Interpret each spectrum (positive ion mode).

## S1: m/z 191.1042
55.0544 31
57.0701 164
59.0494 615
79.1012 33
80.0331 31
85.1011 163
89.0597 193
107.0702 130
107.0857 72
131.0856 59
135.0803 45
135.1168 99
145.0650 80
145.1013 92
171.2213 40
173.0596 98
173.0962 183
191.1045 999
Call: The ion is C10H16NaO2+. (p = 0.93). It comes off at 2.6 min.
Peaks:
  m/z 55.0544 C4H7+ (loss of C6H9NaO2)
  m/z 57.0701 C4H9+ (loss of C6H7NaO2)
  m/z 59.0494 C3H7O+ (loss of C7H9NaO)
  m/z 85.1011 C6H13+ (loss of C4H3NaO2)
  m/z 107.0857 C8H11+ (loss of C2H5NaO2)
  m/z 131.0856 C10H11+ (loss of H5NaO2)
  m/z 135.0803 C9H11O+ (loss of CH5NaO)
  m/z 191.1045 C10H16NaO2+ precursor

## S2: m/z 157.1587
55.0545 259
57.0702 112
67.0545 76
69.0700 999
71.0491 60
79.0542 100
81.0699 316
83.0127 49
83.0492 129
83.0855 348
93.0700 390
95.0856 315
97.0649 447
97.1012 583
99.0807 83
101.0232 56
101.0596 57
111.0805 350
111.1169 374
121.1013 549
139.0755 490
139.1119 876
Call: Likely formula C10H20O ([M+H]+, ion C10H21O+). (p = 0.97). It comes off at 2.7 min.
Chance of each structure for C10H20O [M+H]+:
  Menthol(-), CC1CCC(C(C)C)C(O)C1 0.08
  Dihydromyrcenol, C=CC(C)CCCC(C)(C)O 0.06
  Rhodinol, C=C(C)CCCC(C)CCO 0.04
  none of these 0.82
Peaks:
  m/z 55.0545 C4H7+ (loss of C6H14O)
  m/z 57.0702 C4H9+ (loss of C6H12O)
  m/z 67.0545 C5H7+ (loss of C5H14O)
  m/z 69.0700 C5H9+ (loss of C5H12O)
  m/z 71.0491 C4H7O+ (loss of C6H14)
  m/z 81.0699 C6H9+ (loss of C4H12O)
  m/z 83.0855 C6H11+ (loss of C4H10O)
  m/z 95.0856 C7H11+ (loss of C3H10O)
  m/z 97.1012 C7H13+ (loss of C3H8O)
  m/z 99.0807 C6H11O+ (loss of C4H10)
  m/z 111.1169 C8H15+ (loss of C2H6O)

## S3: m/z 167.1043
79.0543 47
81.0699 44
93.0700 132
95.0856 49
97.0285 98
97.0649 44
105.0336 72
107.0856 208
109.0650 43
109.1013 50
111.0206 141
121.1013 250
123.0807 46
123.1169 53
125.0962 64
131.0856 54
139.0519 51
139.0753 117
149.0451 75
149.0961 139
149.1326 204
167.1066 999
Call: The ion is C10H15O2+. (p = 0.92). It comes off at 2.6 min.
Peaks:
  m/z 79.0543 C6H7+ (loss of C4H8O2)
  m/z 81.0699 C6H9+ (loss of C4H6O2)
  m/z 93.0700 C7H9+ (loss of C3H6O2)
  m/z 95.0856 C7H11+ (loss of C3H4O2)
  m/z 97.0285 C5H5O2+ (loss of C5H10)
  m/z 97.0649 C6H9O+ (loss of C4H6O)
  m/z 105.0336 C7H5O+ (loss of C3H10O)
  m/z 107.0856 C8H11+ (loss of C2H4O2)
  m/z 109.0650 C7H9O+ (loss of C3H6O)
  m/z 109.1013 C8H13+ (loss of C2H2O2)
  m/z 121.1013 C9H13+ (loss of CH2O2)
  m/z 123.0807 C8H11O+ (loss of C2H4O)
  m/z 123.1169 C9H15+ (loss of CO2)
  m/z 125.0962 C8H13O+ (loss of C2H2O)
  m/z 131.0856 C10H11+ (loss of 2 H2O)
  m/z 139.0753 C8H11O2+ (loss of C2H4)
  m/z 149.0961 C10H13O+ (loss of H2O)
  m/z 167.1066 C10H15O2+ precursor

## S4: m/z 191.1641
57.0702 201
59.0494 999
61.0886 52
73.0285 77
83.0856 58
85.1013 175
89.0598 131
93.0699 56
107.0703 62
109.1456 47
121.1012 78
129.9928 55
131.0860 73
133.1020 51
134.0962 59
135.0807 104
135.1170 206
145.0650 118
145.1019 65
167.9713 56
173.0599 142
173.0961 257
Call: Likely formula C10H22O3 ([M+H]+, ion C10H23O3+). (p = 0.93). It comes off at 2.6 min.
Peaks:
  m/z 57.0702 C4H9+ (loss of C6H14O3)
  m/z 59.0494 C3H7O+ (loss of C7H16O2)
  m/z 73.0285 C3H5O2+ (loss of C7H18O)
  m/z 83.0856 C6H11+ (loss of C4H12O3)
  m/z 85.1013 C6H13+ (loss of C4H10O3)
  m/z 89.0598 C4H9O2+ (loss of C6H14O)
  m/z 93.0699 C7H9+ (loss of C3H14O3)
  m/z 107.0703 C4H11O3+ (loss of C6H12)
  m/z 121.1012 C9H13+ (loss of CH10O3)

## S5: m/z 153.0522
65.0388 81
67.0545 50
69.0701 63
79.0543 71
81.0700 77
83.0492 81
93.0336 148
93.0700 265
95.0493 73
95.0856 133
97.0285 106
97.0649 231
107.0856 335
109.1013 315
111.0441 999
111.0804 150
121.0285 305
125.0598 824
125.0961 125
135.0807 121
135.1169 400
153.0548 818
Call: The ion is C8H9O3+. (p = 0.92). It comes off at 2.9 min.
Peaks:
  m/z 65.0388 C5H5+ (loss of C3H4O3)
  m/z 67.0545 C5H7+ (loss of C3H2O3)
  m/z 69.0701 C5H9+ (loss of C3O3)
  m/z 79.0543 C6H7+ (loss of C2H2O3)
  m/z 81.0700 C6H9+ (loss of C2O3)
  m/z 83.0492 C5H7O+ (loss of C3H2O2)
  m/z 93.0336 C6H5O+ (loss of C2H4O2)
  m/z 95.0493 C6H7O+ (loss of C2H2O2)
  m/z 97.0285 C5H5O2+ (loss of C3H4O)
  m/z 97.0649 C6H9O+ (loss of C2O2)
  m/z 111.0441 C6H7O2+ (loss of C2H2O)
  m/z 121.0285 C7H5O2+ (loss of CH4O)
  m/z 125.0598 C7H9O2+ (loss of CO)
  m/z 153.0548 C8H9O3+ precursor

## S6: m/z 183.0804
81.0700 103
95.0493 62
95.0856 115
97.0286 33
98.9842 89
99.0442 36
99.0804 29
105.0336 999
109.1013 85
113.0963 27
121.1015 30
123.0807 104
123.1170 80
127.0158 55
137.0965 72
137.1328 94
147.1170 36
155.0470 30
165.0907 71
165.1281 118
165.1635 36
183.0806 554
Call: Likely formula C13H10O ([M+H]+, ion C13H11O+). (p = 0.97). It comes off at 3.3 min.
Chance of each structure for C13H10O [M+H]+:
  Benzophenone, O=C(c1ccccc1)c1ccccc1 0.36
  none of these 0.64
Peaks:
  m/z 95.0493 C6H7O+ (loss of C7H4)
  m/z 105.0336 C7H5O+ (loss of C6H6)
  m/z 183.0806 C13H11O+ precursor

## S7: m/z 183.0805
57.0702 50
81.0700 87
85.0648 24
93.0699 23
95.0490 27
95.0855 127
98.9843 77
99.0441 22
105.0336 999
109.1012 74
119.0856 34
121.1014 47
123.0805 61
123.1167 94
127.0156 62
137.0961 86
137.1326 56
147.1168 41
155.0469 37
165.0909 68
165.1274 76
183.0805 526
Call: Likely formula C13H10O ([M+H]+, ion C13H11O+). (p = 0.98). It comes off at 3.0 min.
Chance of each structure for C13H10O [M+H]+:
  Benzophenone, O=C(c1ccccc1)c1ccccc1 0.36
  none of these 0.64
Peaks:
  m/z 105.0336 C7H5O+ (loss of C6H6)
  m/z 183.0805 C13H11O+ precursor

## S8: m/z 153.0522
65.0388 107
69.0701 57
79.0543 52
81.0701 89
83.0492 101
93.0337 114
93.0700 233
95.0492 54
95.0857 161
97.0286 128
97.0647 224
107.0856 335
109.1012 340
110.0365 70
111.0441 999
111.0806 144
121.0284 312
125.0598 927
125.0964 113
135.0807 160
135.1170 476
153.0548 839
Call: The ion is C8H9O3+. (p = 0.92). It comes off at 4.4 min.
Peaks:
  m/z 65.0388 C5H5+ (loss of C3H4O3)
  m/z 69.0701 C5H9+ (loss of C3O3)
  m/z 79.0543 C6H7+ (loss of C2H2O3)
  m/z 81.0701 C6H9+ (loss of C2O3)
  m/z 83.0492 C5H7O+ (loss of C3H2O2)
  m/z 93.0337 C6H5O+ (loss of C2H4O2)
  m/z 95.0492 C6H7O+ (loss of C2H2O2)
  m/z 97.0286 C5H5O2+ (loss of C3H4O)
  m/z 97.0647 C6H9O+ (loss of C2O2)
  m/z 111.0441 C6H7O2+ (loss of C2H2O)
  m/z 121.0284 C7H5O2+ (loss of CH4O)
  m/z 125.0598 C7H9O2+ (loss of CO)
  m/z 153.0548 C8H9O3+ precursor

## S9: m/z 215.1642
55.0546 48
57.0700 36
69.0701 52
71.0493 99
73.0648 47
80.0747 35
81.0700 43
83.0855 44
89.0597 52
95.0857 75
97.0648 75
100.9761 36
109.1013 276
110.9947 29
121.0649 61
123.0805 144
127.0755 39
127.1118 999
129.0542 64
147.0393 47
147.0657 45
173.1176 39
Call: Likely formula C12H22O3 ([M+H]+, ion C12H23O3+). (p = 0.91). It comes off at 2.5 min.
Peaks:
  m/z 55.0546 C4H7+ (loss of C8H16O3)
  m/z 69.0701 C5H9+ (loss of C7H14O3)
  m/z 71.0493 C4H7O+ (loss of C8H16O2)
  m/z 73.0648 C4H9O+ (loss of C8H14O2)
  m/z 81.0700 C6H9+ (loss of C6H14O3)
  m/z 83.0855 C6H11+ (loss of C6H12O3)
  m/z 95.0857 C7H11+ (loss of C5H12O3)
  m/z 97.0648 C6H9O+ (loss of C6H14O2)
  m/z 109.1013 C8H13+ (loss of C4H10O3)
  m/z 127.1118 C8H15O+ (loss of C4H8O2)
  m/z 129.0542 C6H9O3+ (loss of C6H14)

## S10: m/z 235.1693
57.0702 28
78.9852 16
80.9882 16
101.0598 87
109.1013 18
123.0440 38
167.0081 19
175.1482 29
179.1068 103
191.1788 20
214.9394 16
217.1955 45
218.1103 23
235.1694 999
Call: Likely formula C15H22O2 ([M+H]+, ion C15H23O2+). (p = 0.97). It comes off at 2.6 min.
Chance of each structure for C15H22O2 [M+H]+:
  3,5-Ditert-butyl-4-hydroxybenzaldehyde, CC(C)(C)c1cc(C=O)cc(C(C)(C)C)c1O 0.36
  3,5-Di-tert-butylsalicylaldehyde, CC(C)(C)c1cc(C=O)c(O)c(C(C)(C)C)c1 0.07
  none of these 0.57
Peaks:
  m/z 57.0702 C4H9+ (loss of C11H14O2)
  m/z 101.0598 C5H9O2+ (loss of C10H14)
  m/z 109.1013 C8H13+ (loss of C7H10O2)
  m/z 123.0440 C7H7O2+ (loss of C8H16)
  m/z 175.1482 C13H19+ (loss of C2H4O2)
  m/z 179.1068 C11H15O2+ (loss of C4H8)
  m/z 191.1788 C14H23+ (loss of CO2)
  m/z 235.1694 C15H23O2+ precursor

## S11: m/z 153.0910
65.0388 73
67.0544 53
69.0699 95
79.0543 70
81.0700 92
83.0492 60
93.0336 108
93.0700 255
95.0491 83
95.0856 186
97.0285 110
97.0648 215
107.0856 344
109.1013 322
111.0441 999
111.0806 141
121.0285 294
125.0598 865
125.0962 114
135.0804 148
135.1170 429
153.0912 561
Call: The ion is C9H13O2+. (p = 1.00). It comes off at 3.1 min.
Peaks:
  m/z 65.0388 C5H5+ (loss of C4H8O2)
  m/z 67.0544 C5H7+ (loss of C4H6O2)
  m/z 69.0699 C5H9+ (loss of C4H4O2)
  m/z 79.0543 C6H7+ (loss of C3H6O2)
  m/z 81.0700 C6H9+ (loss of C3H4O2)
  m/z 83.0492 C5H7O+ (loss of C4H6O)
  m/z 93.0336 C6H5O+ (loss of C3H8O)
  m/z 93.0700 C7H9+ (loss of C2H4O2)
  m/z 95.0491 C6H7O+ (loss of C3H6O)
  m/z 95.0856 C7H11+ (loss of C2H2O2)
  m/z 97.0285 C5H5O2+ (loss of C4H8)
  m/z 97.0648 C6H9O+ (loss of C3H4O)
  m/z 107.0856 C8H11+ (loss of CH2O2)
  m/z 109.1013 C8H13+ (loss of CO2)
  m/z 111.0441 C6H7O2+ (loss of C3H6)
  m/z 111.0806 C7H11O+ (loss of C2H2O)
  m/z 125.0598 C7H9O2+ (loss of C2H4)
  m/z 125.0962 C8H13O+ (loss of CO)
  m/z 135.0804 C9H11O+ (loss of H2O)
  m/z 153.0912 C9H13O2+ precursor

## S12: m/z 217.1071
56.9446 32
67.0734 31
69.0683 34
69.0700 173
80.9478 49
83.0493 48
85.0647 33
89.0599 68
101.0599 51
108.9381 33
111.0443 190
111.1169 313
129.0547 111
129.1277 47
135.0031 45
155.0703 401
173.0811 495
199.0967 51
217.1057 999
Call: No confident match or formula. It comes off at 5.4 min.

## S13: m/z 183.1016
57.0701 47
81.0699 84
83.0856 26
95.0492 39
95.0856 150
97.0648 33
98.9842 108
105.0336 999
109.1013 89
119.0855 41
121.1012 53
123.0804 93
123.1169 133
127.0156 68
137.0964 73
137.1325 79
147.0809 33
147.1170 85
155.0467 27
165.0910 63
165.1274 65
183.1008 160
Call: Likely formula C10H14O3 ([M+H]+, ion C10H15O3+). (p = 0.82). It comes off at 2.7 min.
Peaks:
  m/z 57.0701 C4H9+ (loss of C6H6O3)
  m/z 81.0699 C6H9+ (loss of C4H6O3)
  m/z 95.0856 C7H11+ (loss of C3H4O3)
  m/z 105.0336 C7H5O+ (loss of C3H10O2)
  m/z 109.1013 C8H13+ (loss of C2H2O3)
  m/z 119.0855 C9H11+ (loss of CH2O2 + H2O)
  m/z 121.1012 C9H13+ (loss of CH2O3)
  m/z 123.0804 C8H11O+ (loss of C2H4O2)
  m/z 137.0964 C9H13O+ (loss of CH2O2)
  m/z 165.0910 C10H13O2+ (loss of H2O)
  m/z 183.1008 C10H15O3+ precursor

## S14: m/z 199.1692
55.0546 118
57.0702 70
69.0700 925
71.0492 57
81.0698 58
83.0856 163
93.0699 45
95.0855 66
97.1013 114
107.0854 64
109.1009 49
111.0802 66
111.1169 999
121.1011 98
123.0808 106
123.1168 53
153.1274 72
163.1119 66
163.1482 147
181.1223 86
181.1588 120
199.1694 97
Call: Likely formula C12H22O2 ([M+H]+, ion C12H23O2+). (p = 0.70). It comes off at 2.5 min.
Peaks:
  m/z 55.0546 C4H7+ (loss of C8H16O2)
  m/z 57.0702 C4H9+ (loss of C8H14O2)
  m/z 69.0700 C5H9+ (loss of C7H14O2)
  m/z 71.0492 C4H7O+ (loss of C8H16O)
  m/z 81.0698 C6H9+ (loss of C6H14O2)
  m/z 83.0856 C6H11+ (loss of C6H12O2)
  m/z 93.0699 C7H9+ (loss of C5H14O2)
  m/z 95.0855 C7H11+ (loss of C5H12O2)
  m/z 97.1013 C7H13+ (loss of C5H10O2)
  m/z 107.0854 C8H11+ (loss of C4H12O2)
  m/z 109.1009 C8H13+ (loss of C4H10O2)
  m/z 111.0802 C7H11O+ (loss of C5H12O)
  m/z 111.1169 C8H15+ (loss of C4H8O2)
  m/z 121.1011 C9H13+ (loss of C3H10O2)
  m/z 123.1168 C9H15+ (loss of C3H8O2)
  m/z 153.1274 C10H17O+ (loss of C2H6O)
  m/z 163.1482 C12H19+ (loss of 2 H2O)
  m/z 181.1588 C12H21O+ (loss of H2O)
  m/z 199.1694 C12H23O2+ precursor

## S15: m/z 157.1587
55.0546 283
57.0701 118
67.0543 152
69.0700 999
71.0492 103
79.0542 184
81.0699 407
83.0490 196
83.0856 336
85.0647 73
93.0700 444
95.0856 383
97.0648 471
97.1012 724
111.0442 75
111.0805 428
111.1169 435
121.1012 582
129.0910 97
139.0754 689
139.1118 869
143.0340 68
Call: Likely formula C10H20O ([M+H]+, ion C10H21O+). (p = 0.97). It comes off at 3.8 min.
Chance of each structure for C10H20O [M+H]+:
  Menthol(-), CC1CCC(C(C)C)C(O)C1 0.08
  Dihydromyrcenol, C=CC(C)CCCC(C)(C)O 0.06
  Rhodinol, C=C(C)CCCC(C)CCO 0.04
  none of these 0.82
Peaks:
  m/z 55.0546 C4H7+ (loss of C6H14O)
  m/z 57.0701 C4H9+ (loss of C6H12O)
  m/z 67.0543 C5H7+ (loss of C5H14O)
  m/z 69.0700 C5H9+ (loss of C5H12O)
  m/z 71.0492 C4H7O+ (loss of C6H14)
  m/z 81.0699 C6H9+ (loss of C4H12O)
  m/z 83.0856 C6H11+ (loss of C4H10O)
  m/z 85.0647 C5H9O+ (loss of C5H12)
  m/z 95.0856 C7H11+ (loss of C3H10O)
  m/z 97.1012 C7H13+ (loss of C3H8O)
  m/z 111.1169 C8H15+ (loss of C2H6O)

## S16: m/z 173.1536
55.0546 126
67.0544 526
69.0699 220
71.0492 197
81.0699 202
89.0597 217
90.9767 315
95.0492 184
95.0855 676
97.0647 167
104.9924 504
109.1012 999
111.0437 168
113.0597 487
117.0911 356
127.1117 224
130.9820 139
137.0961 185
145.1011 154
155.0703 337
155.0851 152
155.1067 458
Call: Likely formula C10H20O2 ([M+H]+, ion C10H21O2+). (p = 0.99). It comes off at 2.8 min.
Peaks:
  m/z 55.0546 C4H7+ (loss of C6H14O2)
  m/z 67.0544 C5H7+ (loss of C5H14O2)
  m/z 69.0699 C5H9+ (loss of C5H12O2)
  m/z 71.0492 C4H7O+ (loss of C6H14O)
  m/z 81.0699 C6H9+ (loss of C4H12O2)
  m/z 95.0855 C7H11+ (loss of C3H10O2)
  m/z 109.1012 C8H13+ (loss of C2H8O2)
  m/z 117.0911 C6H13O2+ (loss of C4H8)
  m/z 127.1117 C8H15O+ (loss of C2H6O)

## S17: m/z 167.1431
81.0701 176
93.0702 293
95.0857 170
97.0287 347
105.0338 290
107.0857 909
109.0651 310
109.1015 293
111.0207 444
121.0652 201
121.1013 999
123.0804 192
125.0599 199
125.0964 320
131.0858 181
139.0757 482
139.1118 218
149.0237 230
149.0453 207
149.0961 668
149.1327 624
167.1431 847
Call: The ion is C11H19O+. (p = 1.00). It comes off at 2.8 min.
Peaks:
  m/z 81.0701 C6H9+ (loss of C5H10O)
  m/z 93.0702 C7H9+ (loss of C4H10O)
  m/z 95.0857 C7H11+ (loss of C4H8O)
  m/z 107.0857 C8H11+ (loss of C3H8O)
  m/z 109.0651 C7H9O+ (loss of C4H10)
  m/z 109.1015 C8H13+ (loss of C3H6O)
  m/z 121.1013 C9H13+ (loss of C2H6O)
  m/z 123.0804 C8H11O+ (loss of C3H8)
  m/z 125.0964 C8H13O+ (loss of C3H6)
  m/z 139.1118 C9H15O+ (loss of C2H4)
  m/z 149.1327 C11H17+ (loss of H2O)
  m/z 167.1431 C11H19O+ precursor

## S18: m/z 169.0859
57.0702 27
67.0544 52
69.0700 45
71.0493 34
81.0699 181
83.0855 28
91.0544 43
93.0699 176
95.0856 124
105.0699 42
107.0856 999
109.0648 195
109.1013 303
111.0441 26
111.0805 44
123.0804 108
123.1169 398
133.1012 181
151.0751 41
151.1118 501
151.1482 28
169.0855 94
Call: Likely formula C9H12O3 ([M+H]+, ion C9H13O3+). (p = 0.92). It comes off at 2.7 min.
Peaks:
  m/z 67.0544 C5H7+ (loss of C4H6O3)
  m/z 69.0700 C5H9+ (loss of C4H4O3)
  m/z 81.0699 C6H9+ (loss of C3H4O3)
  m/z 91.0544 C7H7+ (loss of C2H6O3)
  m/z 93.0699 C7H9+ (loss of C2H4O3)
  m/z 95.0856 C7H11+ (loss of C2H2O3)
  m/z 105.0699 C8H9+ (loss of CH2O2 + H2O)
  m/z 107.0856 C8H11+ (loss of CH2O3)
  m/z 109.0648 C7H9O+ (loss of C2H4O2)
  m/z 111.0805 C7H11O+ (loss of C2H2O2)
  m/z 123.0804 C8H11O+ (loss of CH2O2)
  m/z 151.0751 C9H11O2+ (loss of H2O)
  m/z 169.0855 C9H13O3+ precursor

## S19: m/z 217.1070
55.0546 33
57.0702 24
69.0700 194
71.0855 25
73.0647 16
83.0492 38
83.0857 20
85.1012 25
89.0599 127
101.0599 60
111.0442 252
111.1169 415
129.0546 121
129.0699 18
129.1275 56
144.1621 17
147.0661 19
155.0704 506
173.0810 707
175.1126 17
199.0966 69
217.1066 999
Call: Ion formula probably C10H17O5+. (p = 0.82). It comes off at 2.6 min.
Peaks:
  m/z 55.0546 C4H7+ (loss of C6H10O5)
  m/z 69.0700 C5H9+ (loss of C5H8O5)
  m/z 83.0492 C5H7O+ (loss of C5H10O4)
  m/z 89.0599 C4H9O2+ (loss of C6H8O3)
  m/z 101.0599 C5H9O2+ (loss of C5H8O3)
  m/z 111.0442 C6H7O2+ (loss of C4H10O3)
  m/z 111.1169 C8H15+ (loss of C2H2O5)
  m/z 129.0546 C6H9O3+ (loss of C4H8O2)
  m/z 129.1275 C8H17O+ (loss of C2O4)
  m/z 155.0704 C8H11O3+ (loss of C2H6O2)
  m/z 173.0810 C8H13O4+ (loss of C2H4O)
  m/z 199.0966 C10H15O4+ (loss of H2O)
  m/z 217.1066 C10H17O5+ precursor

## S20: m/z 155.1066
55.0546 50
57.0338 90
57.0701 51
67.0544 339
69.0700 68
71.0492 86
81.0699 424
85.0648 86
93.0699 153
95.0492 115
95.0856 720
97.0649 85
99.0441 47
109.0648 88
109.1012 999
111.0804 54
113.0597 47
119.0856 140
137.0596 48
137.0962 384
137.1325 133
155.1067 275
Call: Likely formula C9H14O2 ([M+H]+, ion C9H15O2+). (p = 0.82). It comes off at 2.5 min.
Chance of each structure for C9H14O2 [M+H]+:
  5-pent-1-enyloxolan-2-one, CCCC=CC1CCC(=O)O1 0.18
  none of these 0.82
Peaks:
  m/z 55.0546 C4H7+ (loss of C5H8O2)
  m/z 57.0338 C3H5O+ (loss of C6H10O)
  m/z 57.0701 C4H9+ (loss of C5H6O2)
  m/z 67.0544 C5H7+ (loss of C4H8O2)
  m/z 69.0700 C5H9+ (loss of C4H6O2)
  m/z 71.0492 C4H7O+ (loss of C5H8O)
  m/z 81.0699 C6H9+ (loss of C3H6O2)
  m/z 85.0648 C5H9O+ (loss of C4H6O)
  m/z 93.0699 C7H9+ (loss of C2H6O2)
  m/z 95.0492 C6H7O+ (loss of C3H8O)
  m/z 95.0856 C7H11+ (loss of C2H4O2)
  m/z 97.0649 C6H9O+ (loss of C3H6O)
  m/z 99.0441 C5H7O2+ (loss of C4H8)
  m/z 109.0648 C7H9O+ (loss of C2H6O)
  m/z 109.1012 C8H13+ (loss of CH2O2)
  m/z 111.0804 C7H11O+ (loss of C2H4O)
  m/z 113.0597 C6H9O2+ (loss of C3H6)
  m/z 119.0856 C9H11+ (loss of 2 H2O)
  m/z 137.0962 C9H13O+ (loss of H2O)
  m/z 155.1067 C9H15O2+ precursor

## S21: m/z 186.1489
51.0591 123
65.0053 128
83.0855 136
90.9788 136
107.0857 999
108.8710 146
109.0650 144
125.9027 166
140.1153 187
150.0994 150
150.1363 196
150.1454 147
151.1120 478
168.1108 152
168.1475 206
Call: The ion is C10H20NO2+. (p = 1.00). It comes off at 2.8 min.
Chance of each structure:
  Atagabalin, CC1CC(CN)(CC(=O)O)CC1C as [M+H]+ 0.10
  UNII-X12NB2ST6R, CCC=CCCC1CCC(=O)O1 as [M+NH4]+ 0.05
  none of these 0.85
Peaks:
  m/z 83.0855 C6H11+ (loss of C4H9NO2)
  m/z 107.0857 C8H11+ (loss of C2H9NO2)
  m/z 109.0650 C7H9O+ (loss of C3H11NO)
  m/z 151.1120 C10H15O+ (loss of H2O + NH3)

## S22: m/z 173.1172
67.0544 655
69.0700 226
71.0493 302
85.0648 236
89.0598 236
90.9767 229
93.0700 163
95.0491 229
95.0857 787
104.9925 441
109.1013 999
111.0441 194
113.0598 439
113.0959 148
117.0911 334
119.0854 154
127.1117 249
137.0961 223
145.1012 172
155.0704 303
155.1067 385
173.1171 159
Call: The ion is C9H17O3+. (p = 0.99). It comes off at 2.6 min.
Peaks:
  m/z 67.0544 C5H7+ (loss of C4H10O3)
  m/z 69.0700 C5H9+ (loss of C4H8O3)
  m/z 71.0493 C4H7O+ (loss of C5H10O2)
  m/z 85.0648 C5H9O+ (loss of C4H8O2)
  m/z 89.0598 C4H9O2+ (loss of C5H8O)
  m/z 93.0700 C7H9+ (loss of C2H8O3)
  m/z 95.0491 C6H7O+ (loss of C3H10O2)
  m/z 95.0857 C7H11+ (loss of C2H6O3)
  m/z 109.1013 C8H13+ (loss of CH2O2 + H2O)
  m/z 111.0441 C6H7O2+ (loss of C3H10O)
  m/z 113.0598 C6H9O2+ (loss of C3H8O)
  m/z 113.0959 C7H13O+ (loss of C2H4O2)
  m/z 117.0911 C6H13O2+ (loss of C3H4O)
  m/z 119.0854 C9H11+ (loss of 3 H2O)
  m/z 127.1117 C8H15O+ (loss of CH2O2)
  m/z 137.0961 C9H13O+ (loss of 2 H2O)
  m/z 155.1067 C9H15O2+ (loss of H2O)
  m/z 173.1171 C9H17O3+ precursor

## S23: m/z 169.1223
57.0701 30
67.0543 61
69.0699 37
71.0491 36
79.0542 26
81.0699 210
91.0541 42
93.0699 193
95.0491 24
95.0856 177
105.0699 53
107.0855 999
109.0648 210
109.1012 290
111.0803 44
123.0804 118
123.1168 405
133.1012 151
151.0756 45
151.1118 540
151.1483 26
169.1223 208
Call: The ion is C10H17O2+. (p = 1.00). It comes off at 2.5 min.
Peaks:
  m/z 67.0543 C5H7+ (loss of C5H10O2)
  m/z 81.0699 C6H9+ (loss of C4H8O2)
  m/z 91.0541 C7H7+ (loss of C3H10O2)
  m/z 93.0699 C7H9+ (loss of C3H8O2)
  m/z 95.0856 C7H11+ (loss of C3H6O2)
  m/z 105.0699 C8H9+ (loss of C2H8O2)
  m/z 107.0855 C8H11+ (loss of C2H6O2)
  m/z 109.0648 C7H9O+ (loss of C3H8O)
  m/z 109.1012 C8H13+ (loss of C2H4O2)
  m/z 111.0803 C7H11O+ (loss of C3H6O)
  m/z 123.0804 C8H11O+ (loss of C2H6O)
  m/z 123.1168 C9H15+ (loss of CH2O2)
  m/z 133.1012 C10H13+ (loss of 2 H2O)
  m/z 151.1118 C10H15O+ (loss of H2O)
  m/z 169.1223 C10H17O2+ precursor

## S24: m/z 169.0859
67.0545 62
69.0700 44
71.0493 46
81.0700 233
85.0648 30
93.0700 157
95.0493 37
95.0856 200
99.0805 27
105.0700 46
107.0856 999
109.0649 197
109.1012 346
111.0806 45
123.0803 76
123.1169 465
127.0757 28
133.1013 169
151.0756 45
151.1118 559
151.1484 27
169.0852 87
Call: Likely formula C9H12O3 ([M+H]+, ion C9H13O3+). (p = 0.91). It comes off at 3.1 min.
Peaks:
  m/z 67.0545 C5H7+ (loss of C4H6O3)
  m/z 69.0700 C5H9+ (loss of C4H4O3)
  m/z 71.0493 C4H7O+ (loss of C5H6O2)
  m/z 81.0700 C6H9+ (loss of C3H4O3)
  m/z 93.0700 C7H9+ (loss of C2H4O3)
  m/z 95.0856 C7H11+ (loss of C2H2O3)
  m/z 105.0700 C8H9+ (loss of CH2O2 + H2O)
  m/z 107.0856 C8H11+ (loss of CH2O3)
  m/z 109.0649 C7H9O+ (loss of C2H4O2)
  m/z 111.0806 C7H11O+ (loss of C2H2O2)
  m/z 123.0803 C8H11O+ (loss of CH2O2)
  m/z 151.0756 C9H11O2+ (loss of H2O)
  m/z 169.0852 C9H13O3+ precursor

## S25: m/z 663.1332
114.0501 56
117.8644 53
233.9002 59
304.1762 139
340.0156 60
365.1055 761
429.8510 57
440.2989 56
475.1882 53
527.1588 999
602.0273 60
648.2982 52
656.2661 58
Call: Unknown. It comes off at 5.0 min.

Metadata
MS platform: Q Exactive HF
Preparation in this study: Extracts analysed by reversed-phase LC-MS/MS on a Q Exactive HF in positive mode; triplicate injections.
Run type: pooled QC
Method: positive mode LC-MS/MS, Q Exactive HF
Data set: DOM Interlab-LCMS 2021 - Lab24
MassIVE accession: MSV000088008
